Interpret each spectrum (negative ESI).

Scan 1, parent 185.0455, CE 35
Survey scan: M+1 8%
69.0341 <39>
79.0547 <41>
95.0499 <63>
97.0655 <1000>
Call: Ion C8H9O5-, likely [M-H]- of C8H10O5; structure open. RT = 287 s.
Possible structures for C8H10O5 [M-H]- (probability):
- 0.10 3-(2-hydroxy-4-methyl-5-oxo-2H-furan-3-yl)propanoic acid, CC1=C(CCC(=O)O)C(O)OC1=O
- 0.90 not listed
Peak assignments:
- m/z 97.0655 C6H9O- (loss of C2O4)
- m/z 95.0499 C6H7O- (loss of C2H2O4)
- m/z 79.0547 C6H7- (loss of C2H2O5)

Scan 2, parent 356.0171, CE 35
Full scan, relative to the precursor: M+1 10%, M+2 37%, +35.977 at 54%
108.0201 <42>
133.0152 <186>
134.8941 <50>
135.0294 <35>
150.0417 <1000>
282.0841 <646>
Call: Unknown. RT = 288 s

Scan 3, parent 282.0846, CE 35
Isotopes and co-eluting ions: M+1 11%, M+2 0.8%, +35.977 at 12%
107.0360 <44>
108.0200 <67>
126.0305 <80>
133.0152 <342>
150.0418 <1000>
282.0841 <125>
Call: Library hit: Guanosine; C10H13N5O5; [M-H]-; Nc1nc(=O)c2ncn(C3OC(CO)C(O)C3O)c2[nH]1. RT = 292 s.
Peak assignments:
- m/z 282.0841 C10H12N5O5- precursor
- m/z 150.0418 C5H4N5O- (loss of C5H8O4)
- m/z 126.0305 C4H4N3O2- (loss of C6H8N2O3)
- m/z 108.0200 C4H2N3O- (loss of C6H10N2O4)
- m/z 107.0360 C4H3N4- (loss of C6H9NO5)

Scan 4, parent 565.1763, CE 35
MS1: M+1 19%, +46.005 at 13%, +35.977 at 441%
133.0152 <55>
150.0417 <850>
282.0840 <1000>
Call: The ion is C20H25N10O10-. RT = 294 s.
Peak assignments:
- m/z 150.0417 C5H4N5O-

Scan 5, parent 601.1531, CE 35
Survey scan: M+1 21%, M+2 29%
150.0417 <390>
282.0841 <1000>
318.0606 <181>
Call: The ion is C20H26ClN10O10-. This ion alone may not settle the call. RT = 296 s.
Peak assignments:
- m/z 150.0417 C5H4N5O-

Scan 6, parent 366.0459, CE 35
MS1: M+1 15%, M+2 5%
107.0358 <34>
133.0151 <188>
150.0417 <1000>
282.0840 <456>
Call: No confident match or formula. RT = 300 s

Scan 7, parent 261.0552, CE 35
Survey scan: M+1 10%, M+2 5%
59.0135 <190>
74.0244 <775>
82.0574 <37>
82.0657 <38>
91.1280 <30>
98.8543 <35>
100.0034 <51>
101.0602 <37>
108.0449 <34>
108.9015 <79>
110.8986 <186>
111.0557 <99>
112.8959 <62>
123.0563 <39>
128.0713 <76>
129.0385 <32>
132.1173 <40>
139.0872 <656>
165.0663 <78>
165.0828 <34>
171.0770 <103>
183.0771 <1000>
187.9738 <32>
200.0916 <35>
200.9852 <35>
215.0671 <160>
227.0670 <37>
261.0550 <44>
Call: Ion C9H13N2O5S-, likely [M-H]- of C9H14N2O5S; structure open. RT = 309 s.
Possible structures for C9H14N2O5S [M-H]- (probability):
- 0.14 O=C(O)CNC(=O)C1CCSCC(C(=O)O)N1 (in silico)
- 0.03 2-(1,3-thiazolidine-4-carbonylamino)pentanedioic acid, O=C(O)CCC(NC(=O)C1CSCN1)C(=O)O
- 0.83 not listed
Peak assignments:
- m/z 261.0550 C9H13N2O5S- precursor
- m/z 215.0671 C8H11N2O5- (loss of CH2S)
- m/z 183.0771 C8H11N2O3- (loss of CH2O2S)
- m/z 171.0770 C7H11N2O3- (loss of C2H2O2S)
- m/z 165.0663 C8H9N2O2- (loss of CH4O3S)
- m/z 139.0872 C7H11N2O- (loss of C2H2O4S)
- m/z 128.0713 C6H10NO2- (loss of C3H3NO3S)
- m/z 111.0557 C5H7N2O- (loss of C4H6O4S)
- m/z 100.0034 C3H2NO3- (loss of C6H11NO2S)
- m/z 74.0244 C2H4NO2- (loss of C7H9NO3S)
- m/z 59.0135 C2H3O2-

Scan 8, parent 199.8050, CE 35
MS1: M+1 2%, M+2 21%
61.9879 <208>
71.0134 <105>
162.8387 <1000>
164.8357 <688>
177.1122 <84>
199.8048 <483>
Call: No confident match or formula. RT = 310 s

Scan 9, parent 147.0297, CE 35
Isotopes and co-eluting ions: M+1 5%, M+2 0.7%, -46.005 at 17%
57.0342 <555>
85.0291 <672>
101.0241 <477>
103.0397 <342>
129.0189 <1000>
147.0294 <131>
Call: Neutral formula C5H8O5 ([M-H]-); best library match 2-Hydroxyglutaric acid, SMILES C(CC(=O)O)C(O)C(=O)O. Alternative with the same formula: 3-Hydroxyglutaric acid (O=C(O)CC(O)CC(=O)O). RT = 332 s.
Peak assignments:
- m/z 147.0294 C5H7O5- precursor
- m/z 129.0189 C5H5O4- (loss of H2O)
- m/z 103.0397 C4H7O3- (loss of CO2)
- m/z 101.0241 C4H5O3- (loss of CH2O2)
- m/z 85.0291 C4H5O2- (loss of CH2O3)
- m/z 57.0342 C3H5O- (loss of C2H2O4)

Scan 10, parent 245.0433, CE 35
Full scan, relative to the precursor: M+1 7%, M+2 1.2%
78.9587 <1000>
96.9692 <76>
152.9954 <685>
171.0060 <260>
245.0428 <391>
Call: The ion is C6H14O8P-. RT = 340 s.
Peak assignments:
- m/z 245.0428 C6H14O8P- precursor
- m/z 171.0060 C3H8O6P- (loss of C3H6O2)
- m/z 152.9954 C3H6O5P- (loss of C3H8O3)
- m/z 96.9692 H2O4P- (loss of C6H12O4)
- m/z 78.9587 O3P- (loss of C6H14O5)

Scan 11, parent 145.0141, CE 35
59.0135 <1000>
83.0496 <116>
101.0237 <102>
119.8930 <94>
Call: The ion is C5H5O5-. RT = 347 s.
Peak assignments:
- m/z 101.0237 C4H5O3- (loss of CO2)
- m/z 59.0135 C2H3O2- (loss of C3H2O3)

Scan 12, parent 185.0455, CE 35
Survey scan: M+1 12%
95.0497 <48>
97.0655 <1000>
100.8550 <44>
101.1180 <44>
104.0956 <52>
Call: Ion C8H9O5-, likely [M-H]- of C8H10O5; structure open. RT = 349 s.
Possible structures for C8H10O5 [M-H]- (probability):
- 0.10 3-(2-hydroxy-4-methyl-5-oxo-2H-furan-3-yl)propanoic acid, CC1=C(CCC(=O)O)C(O)OC1=O
- 0.90 not listed
Peak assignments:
- m/z 97.0655 C6H9O- (loss of C2O4)
- m/z 95.0497 C6H7O- (loss of C2H2O4)

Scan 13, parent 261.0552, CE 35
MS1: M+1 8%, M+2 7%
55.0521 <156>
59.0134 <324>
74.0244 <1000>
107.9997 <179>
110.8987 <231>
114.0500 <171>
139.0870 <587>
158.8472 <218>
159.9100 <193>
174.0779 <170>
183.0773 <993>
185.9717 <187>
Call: Ion C9H13N2O5S-, likely [M-H]- of C9H14N2O5S; structure open. RT = 350 s.
Possible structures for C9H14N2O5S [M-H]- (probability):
- 0.13 O=C(O)CNC(=O)C1CCSCC(C(=O)O)N1 (in silico)
- 0.04 O=C(O)C(CS)NC(=O)C1CCCN1C(=O)O (in silico)
- 0.83 not listed
Peak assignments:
- m/z 183.0773 C8H11N2O3- (loss of CH2O2S)
- m/z 139.0870 C7H11N2O- (loss of C2H2O4S)
- m/z 74.0244 C2H4NO2- (loss of C7H9NO3S)
- m/z 59.0134 C2H3O2-

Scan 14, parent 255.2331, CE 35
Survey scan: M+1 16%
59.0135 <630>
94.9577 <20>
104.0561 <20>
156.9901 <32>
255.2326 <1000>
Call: The ion is C16H31O2-. RT = 353 s.
Possible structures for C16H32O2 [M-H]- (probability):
- 0.08 tetradecan-2-yl acetate, CCCCCCCCCCCCC(C)OC(C)=O
- 0.06 Tetradecyl acetate, CCCCCCCCCCCCCCOC(C)=O
- 0.05 tetradecan-7-yl acetate, CCCCCCCC(CCCCCC)OC(C)=O
- 0.05 tetradecan-6-yl acetate, CCCCCCCCC(CCCCC)OC(C)=O
- 0.76 not listed
Peak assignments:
- m/z 255.2326 C16H31O2- precursor
- m/z 59.0135 C2H3O2- (loss of C14H28)

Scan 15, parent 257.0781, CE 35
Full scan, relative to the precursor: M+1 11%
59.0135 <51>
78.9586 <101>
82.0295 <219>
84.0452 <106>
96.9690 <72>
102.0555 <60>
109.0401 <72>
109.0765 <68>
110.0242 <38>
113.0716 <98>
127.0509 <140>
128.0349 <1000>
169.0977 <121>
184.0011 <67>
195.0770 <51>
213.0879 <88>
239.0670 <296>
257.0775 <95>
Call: The ion is C10H13N2O6-. Class: Carboxylic acids and derivatives. RT = 357 s.
Peak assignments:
- m/z 257.0775 C10H13N2O6- precursor
- m/z 239.0670 C10H11N2O5- (loss of H2O)
- m/z 213.0879 C9H13N2O4- (loss of CO2)
- m/z 195.0770 C9H11N2O3- (loss of CH2O3)
- m/z 169.0977 C8H13N2O2- (loss of C2O4)
- m/z 128.0349 C5H6NO3- (loss of C5H7NO3)
- m/z 127.0509 C5H7N2O2- (loss of C5H6O4)
- m/z 113.0716 C5H9N2O- (loss of C5H4O5)
- m/z 109.0765 C6H9N2- (loss of C4H4O6)
- m/z 109.0401 C5H5N2O- (loss of C5H8O5)
- m/z 102.0555 C4H8NO2- (loss of C6H5NO4)
- m/z 84.0452 C4H6NO- (loss of C6H7NO5)
- m/z 82.0295 C4H4NO- (loss of C6H9NO5)
- m/z 59.0135 C2H3O2- (loss of C8H10N2O4)

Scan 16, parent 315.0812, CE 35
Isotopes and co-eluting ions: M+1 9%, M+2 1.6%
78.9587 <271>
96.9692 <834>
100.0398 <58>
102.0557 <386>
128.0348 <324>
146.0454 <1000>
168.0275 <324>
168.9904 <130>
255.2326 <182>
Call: The ion is C10H16N2NaO8-. Class: Carboxylic acids and derivatives. This ion alone may not settle the call. RT = 359 s.
Peak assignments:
- m/z 168.0275 C5H7NNaO4- (loss of C5H9NO4)
- m/z 146.0454 C5H8NO4- (loss of C5H8NNaO4)
- m/z 128.0348 C5H6NO3- (loss of C5H10NNaO5)
- m/z 102.0557 C4H8NO2-
- m/z 100.0398 C4H6NO2-

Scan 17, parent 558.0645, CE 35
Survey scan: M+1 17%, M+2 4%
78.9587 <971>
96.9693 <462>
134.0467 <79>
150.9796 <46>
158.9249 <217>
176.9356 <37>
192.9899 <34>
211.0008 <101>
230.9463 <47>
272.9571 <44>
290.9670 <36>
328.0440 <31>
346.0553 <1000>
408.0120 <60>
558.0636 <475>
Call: Adenosine 5'-diphosphoribose, C15H23N5O14P2, [M-H]-, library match (level 2). SMILES Nc1ncnc2c1ncn2C1OC(COP(=O)(O)OP(=O)(O)OCC2OC(O)C(O)C2O)C(O)C1O Ambiguous: Nc1ncnc2c1ncn2C1OC(COP(=O)(O)OP(=O)(O)OCC(O)C(O)C(O)C=O)C(O)C1O fits too. RT = 361 s.
Peak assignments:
- m/z 558.0636 C15H22N5O14P2- precursor
- m/z 328.0440 C10H11N5O6P-
- m/z 211.0008 C5H8O7P-
- m/z 192.9899 C5H6O6P-
- m/z 150.9796 C3H4O5P-
- m/z 134.0467 C5H4N5-
- m/z 96.9693 H2O4P-
- m/z 78.9587 O3P-

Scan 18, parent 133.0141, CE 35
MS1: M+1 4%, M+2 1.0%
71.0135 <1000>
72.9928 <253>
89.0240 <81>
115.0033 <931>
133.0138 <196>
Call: The ion is C4H5O5-. Class: Hydroxy acids and derivatives. RT = 363 s.
Peak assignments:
- m/z 133.0138 C4H5O5- precursor
- m/z 115.0033 C4H3O4- (loss of H2O)
- m/z 89.0240 C3H5O3- (loss of CO2)
- m/z 72.9928 C2HO3- (loss of C2H4O2)
- m/z 71.0135 C3H3O2- (loss of CH2O3)

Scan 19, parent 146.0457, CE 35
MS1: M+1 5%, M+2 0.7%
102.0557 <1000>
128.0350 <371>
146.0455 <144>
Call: The ion is C5H8NO4-. Class: Carboxylic acids and derivatives. RT = 365 s.
Peak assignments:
- m/z 146.0455 C5H8NO4- precursor
- m/z 128.0350 C5H6NO3- (loss of H2O)
- m/z 102.0557 C4H8NO2- (loss of CO2)

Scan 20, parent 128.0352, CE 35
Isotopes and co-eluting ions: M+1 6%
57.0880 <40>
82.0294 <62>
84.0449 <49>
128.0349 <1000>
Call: The ion is C5H6NO3-. RT = 365 s.
Peak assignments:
- m/z 128.0349 C5H6NO3- precursor
- m/z 84.0449 C4H6NO- (loss of CO2)
- m/z 82.0294 C4H4NO- (loss of CH2O2)

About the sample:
Sample origin: Vibrio cholerae
MS platform: Thermo Fusion Orbitrap
Run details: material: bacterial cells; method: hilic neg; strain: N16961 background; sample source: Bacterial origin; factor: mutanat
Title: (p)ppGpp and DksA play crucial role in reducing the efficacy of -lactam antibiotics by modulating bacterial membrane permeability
